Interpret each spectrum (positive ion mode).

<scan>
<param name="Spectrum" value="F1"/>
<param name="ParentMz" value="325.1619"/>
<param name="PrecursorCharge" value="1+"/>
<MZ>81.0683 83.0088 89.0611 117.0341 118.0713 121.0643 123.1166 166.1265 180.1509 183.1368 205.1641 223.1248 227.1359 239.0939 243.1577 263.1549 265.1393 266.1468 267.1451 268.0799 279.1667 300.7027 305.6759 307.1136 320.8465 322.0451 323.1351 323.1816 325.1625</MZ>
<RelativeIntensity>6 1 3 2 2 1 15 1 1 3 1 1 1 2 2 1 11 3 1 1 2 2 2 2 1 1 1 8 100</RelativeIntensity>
<annotation>"" "" "" "C8H5O+" "" "C8H9O+" "C9H15+" "" "" "C11H19O2+ (C4H7NaO4 lost)" "" "" "" "" "" "" "C13H22NaO4+ (C2H4O2 lost)" "" "" "" "" "" "" "" "" "" "" "" "precursor"</annotation>
</scan>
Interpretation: Likely formula C15H26O6 ([M+Na]+, ion C15H26NaO6+). Observed at 309 s.
Possible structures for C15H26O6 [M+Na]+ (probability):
  0.08 2,2-bis(acetyloxymethyl)heptyl acetate, CCCCCC(COC(C)=O)(COC(C)=O)COC(C)=O
  0.08 (3,6-diacetyloxy-2,4-dimethylheptyl) acetate, CC(=O)OCC(C)C(OC(C)=O)C(C)CC(C)OC(C)=O
  0.84 other

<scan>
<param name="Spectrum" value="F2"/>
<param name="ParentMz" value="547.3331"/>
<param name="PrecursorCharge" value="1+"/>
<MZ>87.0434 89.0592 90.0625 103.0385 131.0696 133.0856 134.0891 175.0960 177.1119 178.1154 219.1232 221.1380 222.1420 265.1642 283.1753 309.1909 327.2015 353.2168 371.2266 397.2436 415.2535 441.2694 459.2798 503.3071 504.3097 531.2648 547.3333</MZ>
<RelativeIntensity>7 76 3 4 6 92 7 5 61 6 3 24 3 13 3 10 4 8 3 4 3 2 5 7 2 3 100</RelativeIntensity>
<annotation>"C4H7O2+" "C4H9O2+" "" "" "C6H11O3+" "C6H13O3+" "" "C8H15O4+" "" "" "" "C10H21O5+" "" "C12H25O6+" "" "C14H29O7+" "" "C16H33O8+ (C8H18O5 lost)" "" "C18H37O9+ (C6H14O4 lost)" "" "" "C20H43O11+ (C4H8O2 lost)" "C22H47O12+ (C2H4O lost)" "" "" "precursor"</annotation>
</scan>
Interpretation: Ion formula C24H51O13+; adduct and structure open. Class: Organooxygen compounds. Observed at 187 s.

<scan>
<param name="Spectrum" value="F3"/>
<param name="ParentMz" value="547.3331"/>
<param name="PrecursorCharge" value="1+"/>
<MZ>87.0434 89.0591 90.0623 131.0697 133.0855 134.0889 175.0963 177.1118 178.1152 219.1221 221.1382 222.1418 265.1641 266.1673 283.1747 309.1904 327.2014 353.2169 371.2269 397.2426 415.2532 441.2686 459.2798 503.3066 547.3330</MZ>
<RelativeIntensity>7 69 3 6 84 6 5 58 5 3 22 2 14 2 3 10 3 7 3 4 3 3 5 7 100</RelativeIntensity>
<annotation>"C4H7O2+" "C4H9O2+" "" "C6H11O3+" "C6H13O3+" "" "C8H15O4+" "" "" "" "C10H21O5+" "" "C12H25O6+" "" "" "C14H29O7+" "C14H31O8+" "C16H33O8+ (C8H18O5 lost)" "" "C18H37O9+ (C6H14O4 lost)" "C18H39O10+ (C6H12O3 lost)" "" "C20H43O11+ (C4H8O2 lost)" "C22H47O12+ (C2H4O lost)" "precursor"</annotation>
</scan>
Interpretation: Ion formula C24H51O13+; adduct and structure open. Class: Organooxygen compounds. Observed at 188 s.

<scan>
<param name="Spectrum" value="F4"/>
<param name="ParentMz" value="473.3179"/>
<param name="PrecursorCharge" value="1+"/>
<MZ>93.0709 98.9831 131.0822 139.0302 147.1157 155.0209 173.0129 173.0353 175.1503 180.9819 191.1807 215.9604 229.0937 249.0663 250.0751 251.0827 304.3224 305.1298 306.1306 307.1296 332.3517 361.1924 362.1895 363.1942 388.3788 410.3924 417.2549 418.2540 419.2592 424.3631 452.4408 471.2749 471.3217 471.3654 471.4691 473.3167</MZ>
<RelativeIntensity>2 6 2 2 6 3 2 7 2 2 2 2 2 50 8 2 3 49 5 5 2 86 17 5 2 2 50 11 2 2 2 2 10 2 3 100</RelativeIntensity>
<annotation>"" "" "" "" "C11H15+" "" "" "C7H10O3P+" "" "" "" "" "" "C13H14O3P+" "" "" "" "C17H22O3P+ (C12H24 lost)" "" "" "" "C21H30O3P+ (C8H16 lost)" "" "" "" "" "C25H38O3P+ (C4H8 lost)" "" "" "" "" "" "" "" "" "precursor"</annotation>
</scan>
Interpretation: Likely formula C29H45O3P ([M+H]+, ion C29H46O3P+). Class: Benzene and substituted derivatives. Observed at 505 s.
Possible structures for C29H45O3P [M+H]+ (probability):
  0.25 CC(C)(C)c1ccc(OP(C)(=O)Oc2ccc(C(C)(C)C)cc2C(C)(C)C)c(C(C)(C)C)c1
  0.14 bis(2,4-ditert-butylphenyl) methyl phosphite, COP(Oc1ccc(C(C)(C)C)cc1C(C)(C)C)Oc1ccc(C(C)(C)C)cc1C(C)(C)C
  0.11 Cc1cc(C(C)(C)C)c(OP(O)Oc2ccc(C(C)(C)C)cc2C(C)(C)C)c(C(C)(C)C)c1
  0.50 other

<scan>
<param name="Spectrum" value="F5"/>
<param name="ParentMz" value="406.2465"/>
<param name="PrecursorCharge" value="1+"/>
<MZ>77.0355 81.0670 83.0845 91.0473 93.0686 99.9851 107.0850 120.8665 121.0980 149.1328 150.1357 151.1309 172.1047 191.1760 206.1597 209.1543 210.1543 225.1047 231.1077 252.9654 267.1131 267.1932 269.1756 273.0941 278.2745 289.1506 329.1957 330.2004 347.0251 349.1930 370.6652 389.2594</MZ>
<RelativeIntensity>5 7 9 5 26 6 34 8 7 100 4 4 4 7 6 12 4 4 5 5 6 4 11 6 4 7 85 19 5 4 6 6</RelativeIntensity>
<annotation>"" "" "C6H11+" "" "" "" "C8H11+" "" "" "C11H17+" "" "" "" "" "" "C13H21O2+ (C6H15NO6 lost)" "" "" "" "" "" "" "C15H25O4+ (C4H11NO4 lost)" "" "" "" "C17H29O6+ (C2H7NO2 lost)" "" "" "" "" ""</annotation>
</scan>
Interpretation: Likely formula C19H32O8 ([M+NH4]+, ion C19H36NO8+). Class: Carboxylic acids and derivatives. Observed at 322 s.

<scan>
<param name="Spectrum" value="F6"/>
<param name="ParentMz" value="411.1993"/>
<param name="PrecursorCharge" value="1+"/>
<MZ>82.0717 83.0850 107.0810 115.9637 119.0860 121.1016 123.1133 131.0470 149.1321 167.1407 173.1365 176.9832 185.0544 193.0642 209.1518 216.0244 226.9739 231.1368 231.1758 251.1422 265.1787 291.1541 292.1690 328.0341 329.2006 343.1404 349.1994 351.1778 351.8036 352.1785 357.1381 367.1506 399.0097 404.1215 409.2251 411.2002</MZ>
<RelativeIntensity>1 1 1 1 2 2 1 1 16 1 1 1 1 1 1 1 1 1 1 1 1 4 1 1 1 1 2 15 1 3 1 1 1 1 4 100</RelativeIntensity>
<annotation>"" "" "" "" "C9H11+" "C9H13+" "" "C7H8NaO+" "C11H17+" "C9H20NaO+" "" "" "" "" "C11H22NaO2+" "" "" "" "" "C18H19O+ (CH13NaO7 lost)" "C16H25O3+ (C3H7NaO5 lost)" "" "" "" "" "" "C18H30NaO5+ (CH2O3 lost)" "C17H28NaO6+ (C2H4O2 lost)" "" "" "" "" "" "" "" "precursor"</annotation>
</scan>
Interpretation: Likely formula C19H32O8 ([M+Na]+, ion C19H32NaO8+). Class: Carboxylic acids and derivatives. Observed at 322 s.

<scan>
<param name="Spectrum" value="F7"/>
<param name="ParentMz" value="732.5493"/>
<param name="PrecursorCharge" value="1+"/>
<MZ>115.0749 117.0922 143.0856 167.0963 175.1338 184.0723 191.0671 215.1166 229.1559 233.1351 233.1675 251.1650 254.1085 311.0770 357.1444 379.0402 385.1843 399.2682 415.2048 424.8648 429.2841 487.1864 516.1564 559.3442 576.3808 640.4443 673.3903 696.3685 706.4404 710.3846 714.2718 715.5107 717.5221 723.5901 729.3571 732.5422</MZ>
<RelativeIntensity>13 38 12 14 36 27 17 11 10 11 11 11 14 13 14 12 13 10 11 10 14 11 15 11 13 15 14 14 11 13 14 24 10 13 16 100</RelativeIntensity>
<annotation>"C6H11O2+" "" "C11H11+" "" "" "C5H15NO4P+" "" "" "" "" "" "C15H23O3+" "" "" "C17H26O6P+" "" "" "C29H35O+" "" "" "" "" "" "" "" "" "" "" "" "" "" "" "" "" "" ""</annotation>
</scan>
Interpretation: PC 32:1, C40H78NO8P, [M+H]+; phosphatidylcholine by its class-specific fragments. Observed at 341 s.

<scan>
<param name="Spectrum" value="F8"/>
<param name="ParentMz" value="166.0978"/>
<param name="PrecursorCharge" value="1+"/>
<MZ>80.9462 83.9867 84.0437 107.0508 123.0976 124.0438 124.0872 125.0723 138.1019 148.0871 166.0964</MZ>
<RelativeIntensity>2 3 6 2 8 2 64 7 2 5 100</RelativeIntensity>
<annotation>"" "" "C4H6NO+ (C4H6N2 lost)" "" "" "" "C6H10N3+ (C2H2O lost)" "" "" "C8H10N3+ (H2O lost)" "precursor"</annotation>
</scan>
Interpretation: Likely formula C8H11N3O ([M+H]+, ion C8H12N3O+). Class: Organonitrogen compounds. Observed at 569 s.
Possible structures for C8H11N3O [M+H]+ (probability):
  0.05 N-(4,6-dimethylpyrimidin-2-yl)acetamide, CC(=O)Nc1nc(C)cc(C)n1
  0.05 N-(2,5-dimethylpyrimidin-4-yl)acetamide, CC(=O)Nc1nc(C)ncc1C (in silico)
  0.90 other

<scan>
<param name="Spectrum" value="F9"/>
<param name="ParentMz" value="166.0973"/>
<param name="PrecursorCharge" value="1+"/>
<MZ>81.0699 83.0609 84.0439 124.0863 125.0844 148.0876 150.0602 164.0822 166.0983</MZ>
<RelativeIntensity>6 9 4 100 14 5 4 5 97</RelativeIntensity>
<annotation>"C6H9+ (C2H3N3O lost)" "C4H7N2+ (C4H5NO lost)" "C4H6NO+ (C4H6N2 lost)" "C6H10N3+ (C2H2O lost)" "" "C8H10N3+ (H2O lost)" "" "" "precursor"</annotation>
</scan>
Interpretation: Likely formula C8H11N3O ([M+H]+, ion C8H12N3O+). Class: Organonitrogen compounds. Observed at 630 s.
Possible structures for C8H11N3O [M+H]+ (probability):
  0.08 N-(2,5-dimethylpyrimidin-4-yl)acetamide, CC(=O)Nc1nc(C)ncc1C (in silico)
  0.06 N-(2,6-dimethylpyrimidin-4-yl)acetamide, CC(=O)Nc1cc(C)nc(C)n1 (in silico)
  0.06 N-(4,6-dimethylpyrimidin-2-yl)acetamide, CC(=O)Nc1nc(C)cc(C)n1
  0.80 other

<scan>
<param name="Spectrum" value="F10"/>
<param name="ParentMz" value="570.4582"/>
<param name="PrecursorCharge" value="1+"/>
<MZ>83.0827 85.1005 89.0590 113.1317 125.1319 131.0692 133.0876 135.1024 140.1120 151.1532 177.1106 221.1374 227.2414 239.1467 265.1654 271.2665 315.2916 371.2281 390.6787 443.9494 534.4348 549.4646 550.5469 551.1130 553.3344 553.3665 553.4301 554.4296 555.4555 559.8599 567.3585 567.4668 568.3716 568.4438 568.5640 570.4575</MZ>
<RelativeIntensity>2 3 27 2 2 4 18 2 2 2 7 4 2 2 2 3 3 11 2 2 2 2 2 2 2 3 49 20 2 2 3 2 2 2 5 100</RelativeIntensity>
<annotation>"" "C6H13+" "C4H9O2+" "C8H17+" "" "C6H11O3+" "" "" "" "" "" "C10H21O5+" "" "" "C12H25O6+" "" "" "C16H35O9+ (C13H29N lost)" "" "" "" "" "" "" "" "" "C29H61O9+ (NH3 lost)" "" "" "" "" "" "" "" "" "precursor"</annotation>
</scan>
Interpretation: Ion formula C29H64NO9+; adduct and structure open. Class: Organooxygen compounds. Observed at 420 s.

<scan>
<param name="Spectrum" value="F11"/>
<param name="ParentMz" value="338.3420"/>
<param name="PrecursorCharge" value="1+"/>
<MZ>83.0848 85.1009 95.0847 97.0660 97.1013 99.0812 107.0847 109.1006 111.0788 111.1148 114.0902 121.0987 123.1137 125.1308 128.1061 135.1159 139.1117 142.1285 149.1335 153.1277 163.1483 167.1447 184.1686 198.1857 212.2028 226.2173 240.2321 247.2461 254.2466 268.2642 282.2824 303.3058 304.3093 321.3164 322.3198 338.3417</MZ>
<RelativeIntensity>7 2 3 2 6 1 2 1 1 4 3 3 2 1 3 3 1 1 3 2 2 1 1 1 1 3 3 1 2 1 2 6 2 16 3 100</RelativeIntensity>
<annotation>"C6H11+" "C6H13+" "C7H11+" "" "C7H13+" "C6H11O+" "C8H11+" "C8H13+" "" "" "C6H12NO+" "" "" "" "C7H14NO+" "C10H15+" "C9H15O+ (C13H29N lost)" "" "" "C10H17O+ (C12H27N lost)" "C12H19+ (C10H25NO lost)" "" "C11H22NO+ (C11H22 lost)" "C12H24NO+ (C10H20 lost)" "" "C14H28NO+ (C8H16 lost)" "C15H30NO+ (C7H14 lost)" "" "C16H32NO+ (C6H12 lost)" "C17H34NO+ (C5H10 lost)" "" "C22H39+ (H2O + NH3 lost)" "" "C22H41O+ (NH3 lost)" "" "precursor"</annotation>
</scan>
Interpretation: Likely formula C22H43NO ([M+H]+, ion C22H44NO+). Class: Fatty Acyls. Observed at 506 s.

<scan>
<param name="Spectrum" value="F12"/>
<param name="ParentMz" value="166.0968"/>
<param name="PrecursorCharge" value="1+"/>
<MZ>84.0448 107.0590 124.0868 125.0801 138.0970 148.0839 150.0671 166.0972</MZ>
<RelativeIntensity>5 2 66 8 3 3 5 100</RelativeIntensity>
<annotation>"C4H6NO+ (C4H6N2 lost)" "" "C6H10N3+ (C2H2O lost)" "" "" "" "" "precursor"</annotation>
</scan>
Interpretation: Likely formula C8H11N3O ([M+H]+, ion C8H12N3O+). Class: Organonitrogen compounds. Observed at 566 s.
Possible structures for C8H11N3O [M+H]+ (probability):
  0.08 N-(2,5-dimethylpyrimidin-4-yl)acetamide, CC(=O)Nc1nc(C)ncc1C (in silico)
  0.06 N-(2,6-dimethylpyrimidin-4-yl)acetamide, CC(=O)Nc1cc(C)nc(C)n1 (in silico)
  0.06 N-(4,6-dimethylpyrimidin-2-yl)acetamide, CC(=O)Nc1nc(C)cc(C)n1
  0.80 other

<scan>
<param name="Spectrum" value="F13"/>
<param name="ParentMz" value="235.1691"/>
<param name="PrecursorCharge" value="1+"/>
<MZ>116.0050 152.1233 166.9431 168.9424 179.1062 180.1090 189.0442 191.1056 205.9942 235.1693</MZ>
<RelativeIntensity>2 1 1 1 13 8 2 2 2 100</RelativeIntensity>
<annotation>"" "" "" "" "C11H15O2+ (C4H8 lost)" "" "" "C12H15O2+ (C3H8 lost)" "" "precursor"</annotation>
</scan>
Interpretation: Ion formula C15H23O2+; adduct and structure open. Observed at 361 s.

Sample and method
Species: Homo sapiens
Mass spectrometer: maXis impact HD
Method: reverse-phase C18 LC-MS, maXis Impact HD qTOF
Material: stool (fecal swab)
Extract: 90% ethanol-water
Data set: American Gut Phase 1 - Metabolomics
MassIVE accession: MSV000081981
